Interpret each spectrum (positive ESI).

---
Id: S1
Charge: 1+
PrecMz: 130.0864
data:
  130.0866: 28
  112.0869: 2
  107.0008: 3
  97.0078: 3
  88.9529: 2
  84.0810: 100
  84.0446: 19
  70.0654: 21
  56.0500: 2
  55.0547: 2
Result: The ion is C6H12NO2+. Estimated probability 1.00. RT = 2.2 min.
Fragment ions: m/z 70.0654 C4H8N+ (C2H4O2 lost) | m/z 84.0446 C4H6NO+ (C2H6O lost) | m/z 84.0810 C5H10N+ (CH2O2 lost) | m/z 130.0866 precursor

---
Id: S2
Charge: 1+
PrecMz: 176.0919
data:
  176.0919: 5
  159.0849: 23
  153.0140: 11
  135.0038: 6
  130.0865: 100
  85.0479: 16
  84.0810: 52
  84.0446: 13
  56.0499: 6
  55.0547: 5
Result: C7H14NO4+; most likely C7H13NO4 as [M+H]+. No structure assigned. Estimated probability 0.99. RT = 2.2 min.
Fragment ions: m/z 55.0547 C4H7+ (C3H7NO4 lost) | m/z 56.0499 C3H6N+ (C4H8O4 lost) | m/z 84.0446 C4H6NO+ (C3H8O3 lost) | m/z 84.0810 C5H10N+ (C2H4O4 lost) | m/z 130.0865 C6H12NO2+ (CH2O2 lost) | m/z 176.0919 precursor

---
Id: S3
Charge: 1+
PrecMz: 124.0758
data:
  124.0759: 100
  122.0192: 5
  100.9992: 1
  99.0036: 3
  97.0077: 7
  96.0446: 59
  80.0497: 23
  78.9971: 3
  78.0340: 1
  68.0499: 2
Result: The ion is C7H10NO+. Estimated probability 0.99. RT = 2.3 min.
Possible structures for C7H10NO [M]+ (probability): 1-ethylpyridin-1-ium-3-ol, CC[n+]1cccc(O)c1 23% | other 77%
Fragment ions: m/z 80.0497 C5H6N+ (C2H4O lost) | m/z 96.0446 C5H6NO+ (C2H4 lost) | m/z 124.0759 precursor

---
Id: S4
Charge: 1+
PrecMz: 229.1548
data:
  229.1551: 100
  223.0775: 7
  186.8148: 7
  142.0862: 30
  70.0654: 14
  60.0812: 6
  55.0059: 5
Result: The ion is C11H21N2O3+. Likely class: Carboxylic acids and derivatives. Estimated probability 0.96. RT = 2.3 min.
Possible structures (probability): Tmap, CC(C(=O)N1CCCC1C(=O)[O-])[N+](C)(C)C as [M]+ 10% | C[N+](C)(C)CCC(=O)N1CCCC1C(=O)O as [M]+ (in silico) 3% | other 87%
Fragment ions: m/z 60.0812 C3H10N+ (C8H11NO3 lost) | m/z 70.0654 C4H8N+ (C7H13NO3 lost) | m/z 142.0862 C7H12NO2+ (C4H9NO lost) | m/z 229.1551 precursor

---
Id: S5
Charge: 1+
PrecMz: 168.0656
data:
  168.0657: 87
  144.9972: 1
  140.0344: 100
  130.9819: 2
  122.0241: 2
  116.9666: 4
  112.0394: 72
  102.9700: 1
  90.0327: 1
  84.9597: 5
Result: C8H10NO3+; most likely C8H9NO3 as [M+H]+. No structure assigned. Estimated probability 0.93. RT = 2.4 min.
Fragment ions: m/z 112.0394 C5H6NO2+ (C3H4O lost) | m/z 140.0344 C6H6NO3+ (C2H4 lost) | m/z 168.0657 precursor

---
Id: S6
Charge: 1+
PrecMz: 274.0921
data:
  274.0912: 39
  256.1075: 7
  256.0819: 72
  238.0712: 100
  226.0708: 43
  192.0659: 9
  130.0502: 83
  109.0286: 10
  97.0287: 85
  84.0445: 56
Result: The ion is C11H16NO7+. Estimated probability 0.99. RT = 2.5 min.
Possible structures for C11H17NO8 [M+H-H2O]+ (probability): N-Fructosyl pyroglutamate, O=C(O)C1CCC(=O)N1CC1(O)OC(CO)C(O)C1O 12% | O=C(O)C1CCC(=O)N1CC1(O)OCC(O)C(O)C1O 7% | O=C(CN1C(=O)CCC1C(=O)O)C(O)C(O)C(O)CO 4% | other 77%
Fragment ions: m/z 84.0445 C4H6NO+ (C7H10O6 lost) | m/z 97.0287 C5H5O2+ (C6H11NO5 lost) | m/z 109.0286 C6H5O2+ (C5H11NO5 lost) | m/z 130.0502 C5H8NO3+ (C6H8O4 lost) | m/z 192.0659 C10H10NO3+ (CH6O4 lost) | m/z 226.0708 C10H12NO5+ (CH4O2 lost) | m/z 238.0712 C11H12NO5+ (2 H2O lost) | m/z 256.0819 C11H14NO6+ (H2O lost) | m/z 274.0912 precursor

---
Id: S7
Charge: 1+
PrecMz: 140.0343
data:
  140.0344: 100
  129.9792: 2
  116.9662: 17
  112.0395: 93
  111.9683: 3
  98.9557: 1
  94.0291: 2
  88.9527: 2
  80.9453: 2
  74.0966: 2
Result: C6H6NO3+; most likely C6H5NO3 as [M+H]+. No structure assigned. Estimated probability 0.99. RT = 2.5 min.
Possible structures for C6H5NO3 [M+H]+ (probability): 6-oxo-1H-pyridine-2-carboxylic acid, O=C(O)c1cccc(=O)[nH]1 6% | 5-Hydroxypicolinic acid, O=C(O)c1ccc(O)cn1 4% | other 90%
Fragment ions: m/z 112.0395 C5H6NO2+ (CO lost) | m/z 140.0344 precursor

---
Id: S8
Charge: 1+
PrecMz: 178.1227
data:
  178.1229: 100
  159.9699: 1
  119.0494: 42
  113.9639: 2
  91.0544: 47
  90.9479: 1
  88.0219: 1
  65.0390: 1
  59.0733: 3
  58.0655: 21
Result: The ion is C11H16NO+. Estimated probability 1.00. RT = 3.0 min.
Possible structures for C11H16NO [M]+ (probability): (3-formylphenyl)methyl-trimethylazanium, C[N+](C)(C)Cc1cccc(C=O)c1 34% | (2-formylphenyl)methyl-trimethylazanium, C[N+](C)(C)Cc1ccccc1C=O 27% | trimethyl(phenacyl)azanium, C[N+](C)(C)CC(=O)c1ccccc1 16% | (4-formylphenyl)methyl-trimethylazanium, C[N+](C)(C)Cc1ccc(C=O)cc1 4% | other 19%
Fragment ions: m/z 58.0655 C3H8N+ (C8H8O lost) | m/z 91.0544 C7H7+ (C4H9NO lost) | m/z 119.0494 C8H7O+ (C3H9N lost) | m/z 178.1229 precursor

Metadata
Organism: Camellia sinensis
MS platform: Thermo Q-Exactive Focus
Factory: China Tea (Yunnan) Tea Industry Co. Ltd Menghai Factory
Treatment: Pu-erh tea
Material: dark tea leaves
Time: 1 years storage
Project: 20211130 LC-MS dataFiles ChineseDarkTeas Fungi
Keywords: Chinese dark teas, fungi
